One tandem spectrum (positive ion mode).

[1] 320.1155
76.0221 7 C2H6NS+
88.0395 5 C3H6NO2+
97.0649 4
111.0803 15 C7H11O+
118.0322 12 C4H8NOS+
122.0268 100 C3H8NO2S+
139.0749 60 C8H11O2+
146.0263 6 C5H8NO2S+
157.0854 11 C8H13O3+
164.0370 35 C5H10NO3S+
-> Ion C13H22NO6S+, likely [M+H]+ of C13H21NO6S; structure open. Likely class: Carboxylic acids and derivatives. Eluted at 19.2 min.

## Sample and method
Source: Streptomyces coelicolor
Acquired on: Diones UltiMate 3000
Preparation in this study: Crude extracts of Streptomyces coelicolor analysed by UPLC-MS/MS on a Dionex UltiMate 3000 system.
Title: Streptomyces data August 2019
